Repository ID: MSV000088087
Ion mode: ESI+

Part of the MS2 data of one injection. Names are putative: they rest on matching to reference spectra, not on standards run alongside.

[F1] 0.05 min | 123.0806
123.081;100 "C8H11O+ precursor", 95.049;20 "C6H7O+ (C2H4 lost)", 55.935;10, 79.054;5 "C6H7+ (C2H4O lost)", 67.055;4 "C5H7+ (C3H4O lost)", 81.070;4 "C6H9+ (C2H2O lost)", 96.044;3, 95.086;3 "C7H11+ (CO lost)", 97.008;3, 72.937;3, 100.024;3, 105.070;3 "C8H9+ (H2O lost)", 54.012;2, 107.060;2, 118.035;2, 78.997;2, 82.014;1
Assignment: Likely formula C8H10O ([M+H]+, ion C8H11O+).
Chance of each structure for C8H10O [M+H]+: 4-Ethylphenol, CCc1ccc(O)cc1 (0.12); 2-Ethylphenol, CCc1ccccc1O (0.07); 3-Ethylphenol, CCc1cccc(O)c1 (0.06); 2-Phenylethanol, OCCc1ccccc1 (0.03); 1-Phenylethanol, CC(O)c1ccccc1 (0.03); something else (0.69)

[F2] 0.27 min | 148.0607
84.044;100 "C4H6NO+ (CH2O2 + H2O lost)", 102.055;32 "C4H8NO2+ (CH2O2 lost)", 130.050;28 "C5H8NO3+ (H2O lost)", 88.039;10, 148.061;7 "C5H10NO4+ precursor", 85.048;5, 84.081;5, 56.050;3 "C3H6N+ (C2H4O4 lost)", 130.087;3
Assignment: glutamic acid, C5H9NO4, [M+H]+, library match (level 2). SMILES NC(CCC(=O)O)C(=O)O

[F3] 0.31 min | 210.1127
110.060;100 "C6H8NO+", 210.113;77 "C11H16NO3+ precursor", 101.060;38 "C5H9O2+", 55.055;21 "C4H7+", 111.063;7, 83.049;7 "C5H7O+", 96.044;6 "C5H6NO+", 71.049;4, 164.107;4, 126.055;3, 87.044;3, 59.050;3
Assignment: Composition C11H16NO3+; not identified further.
Chance of each structure for C11H15NO3 [M+H]+: 5-(4-methyl-2-oxo-1-pyridinyl)pentanoic acid, Cc1ccn(CCCCC(=O)O)c(=O)c1 (0.06); 5-(3-methyl-2-oxo-1-pyridinyl)pentanoic acid, Cc1cccn(CCCCC(=O)O)c1=O (0.04); something else (0.90)

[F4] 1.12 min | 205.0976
188.071;100 "C11H10NO2+ (NH3 lost)", 146.060;85 "C9H8NO+ (C2H5NO lost)", 125.060;30, 143.070;16, 189.074;15, 144.081;11 "C10H10N+ (CH3NO2 lost)", 171.065;10, 159.092;10 "C10H11N2+ (CH2O2 lost)", 205.097;9 "C11H13N2O2+ precursor", 147.064;8, 118.065;8 "C8H8N+ (C3H5NO2 lost)", 170.060;5 "C11H8NO+ (H2O + NH3 lost)", 128.951;4, 132.081;4 "C9H10N+ (C2H3NO2 lost)", 109.065;4, 90.977;4, 81.034;4, 163.940;3
Assignment: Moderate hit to Tryptophan, O=C(O)C(N)Cc1c[nH]c2ccccc12; C11H12N2O2 as [M+H]+. The formula is firmer than the structure. The isomer O=C(O)CNCc1c[nH]c2ccccc12 fits about as well.

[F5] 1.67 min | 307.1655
307.165;100 "C16H23N2O4+ precursor", 116.071;40 "C5H10NO2+", 114.055;26 "C5H8NO2+", 96.044;24 "C5H6NO+", 70.065;21 "C4H8N+", 184.109;9, 97.065;9 "C6H9O+", 166.123;8 "C10H16NO+", 212.129;6 "C11H18NO3+ (C5H5NO lost)", 188.071;6 "C11H10NO2+", 110.060;6 "C6H8NO+", 90.977;5, 193.867;5, 145.130;5, 69.070;4 "C5H9+", 298.177;4, 75.882;4, 292.351;4
Assignment: Composition C16H23N2O4+; not identified further.

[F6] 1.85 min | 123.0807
123.081;100 "C8H11O+ precursor", 79.018;95 "C5H3O+ (C3H8 lost)", 88.023;47, 56.965;18, 70.013;18, 95.049;8 "C6H7O+ (C2H4 lost)", 100.024;7, 96.044;5, 79.054;4 "C6H7+ (C2H4O lost)", 95.086;4 "C7H11+ (CO lost)", 67.055;4, 81.070;4, 81.015;3, 97.008;3, 80.050;3
Assignment: Likely formula C8H10O ([M+H]+, ion C8H11O+).

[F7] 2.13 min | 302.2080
143.118;100 "C7H15N2O+", 86.097;93 "C5H12N+", 157.134;66 "C8H17N2O+", 72.081;61 "C4H10N+", 171.113;34 "C8H15N2O2+", 185.129;26 "C9H17N2O2+", 168.048;25, 135.056;17 "C7H7N2O+", 158.154;14 "C9H20NO+", 70.065;14 "C4H8N+", 144.121;13, 285.123;12, 81.034;12 "C5H5O+", 154.086;12 "C8H12NO2+", 132.102;11 "C6H14NO2+", 84.081;11 "C5H10N+", 136.076;8 "C8H10NO+", 84.045;7 "C4H6NO+"
Assignment: Likely formula C14H27N3O4 ([M+H]+, ion C14H28N3O4+).
Chance of each structure for C14H27N3O4 [M+H]+: Ala-Val-Ile, CCC(C)C(NC(=O)C(NC(=O)C(C)N)C(C)C)C(=O)O (0.17); Ala-Val-Leu, CC(C)CC(NC(=O)C(NC(=O)C(C)N)C(C)C)C(=O)O (0.12); something else (0.71)

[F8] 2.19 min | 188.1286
138.092;100 "C8H12NO+ (CH6O2 lost)", 170.118;61 "C9H16NO2+ (H2O lost)", 156.102;53 "C8H14NO2+ (CH4O lost)", 110.097;50 "C7H12N+ (C2H6O3 lost)", 110.060;24 "C6H8NO+ (C3H10O2 lost)", 140.107;17 "C8H14NO+ (CH4O2 lost)", 139.095;9, 95.086;8 "C7H11+ (C2H7NO3 lost)", 171.121;8, 96.044;7 "C5H6NO+ (C4H12O2 lost)", 96.081;6 "C6H10N+ (C3H8O3 lost)", 83.086;6 "C6H11+", 157.105;6, 69.070;6 "C5H9+", 97.065;4 "C6H9O+ (C3H9NO2 lost)", 111.100;4, 82.065;4, 55.055;3
Assignment: Composition C9H18NO3+; not identified further.

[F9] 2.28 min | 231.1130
158.096;100 "C11H12N+ (C2H3NO2 lost)", 188.071;32 "C11H10NO2+ (C2H5N lost)", 214.087;29 "C13H12NO2+ (NH3 lost)", 130.065;18 "C9H8N+ indolylmethyl (quinolinium)", 231.113;18 "C13H15N2O2+ precursor", 168.081;17 "C12H10N+ (CH5NO2 lost)", 159.100;15, 146.060;11 "C9H8NO+ (C4H7NO lost)", 144.081;7 "C10H10N+ (C3H5NO2 lost)", 74.024;6 "C2H4NO2+", 154.065;5 "C11H8N+ (C2H7NO2 lost)", 215.090;4, 86.096;4, 189.074;4, 170.118;3
Assignment: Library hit: Tetrahydroharman-3-carboxylic acid; C13H14N2O2; [M+H]+; OC(=O)C1Cc2c([nH]c3ccccc23)C(C)N1.

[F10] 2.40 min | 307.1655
307.165;100 "C16H23N2O4+ precursor", 116.071;58 "C5H10NO2+", 96.044;35 "C5H6NO+", 70.065;33 "C4H8N+", 114.055;29 "C5H8NO2+", 139.039;22 "C7H7O3+", 181.050;17 "C9H9O4+", 209.129;11 "C11H17N2O2+ (C5H6O2 lost)", 81.034;11 "C5H5O+", 97.065;8 "C6H9O+", 69.070;8 "C5H9+", 166.123;7 "C10H16NO+", 212.129;7 "C11H18NO3+ (C5H5NO lost)", 72.081;6 "C4H10N+", 247.060;5, 261.159;5 "C15H21N2O2+ (CH2O2 lost)", 164.070;5 "C9H10NO2+", 101.060;5 "C5H9O2+"
Assignment: Composition C16H23N2O4+; not identified further.

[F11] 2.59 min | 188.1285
138.092;100 "C8H12NO+ (CH6O2 lost)", 170.118;55 "C9H16NO2+ (H2O lost)", 110.097;46 "C7H12N+ (C2H6O3 lost)", 156.102;36 "C8H14NO2+ (CH4O lost)", 127.095;30, 110.060;17 "C6H8NO+ (C3H10O2 lost)", 126.092;13 "C7H12NO+ (C2H6O2 lost)", 140.107;13 "C8H14NO+ (CH4O2 lost)", 139.095;10, 95.086;8 "C7H11+ (C2H7NO3 lost)", 83.086;7 "C6H11+", 96.081;7 "C6H10N+ (C3H8O3 lost)", 125.096;7 "C8H13O+ (CH5NO2 lost)", 111.080;6 "C7H11O+ (C2H7NO2 lost)", 96.044;6 "C5H6NO+ (C4H12O2 lost)", 171.121;6, 157.105;4, 55.055;4 "C4H7+"
Assignment: Likely formula C9H17NO3 ([M+H]+, ion C9H18NO3+).

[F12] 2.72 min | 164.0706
136.076;100 "C8H10NO+ (CO lost)", 164.071;31 "C9H10NO2+ precursor", 89.060;10, 137.080;9, 57.070;9, 120.081;8 "C8H10N+ (CO2 lost)", 55.055;7 "C4H7+", 139.982;6, 100.024;4, 119.086;3
Assignment: Composition C9H10NO2+; not identified further.
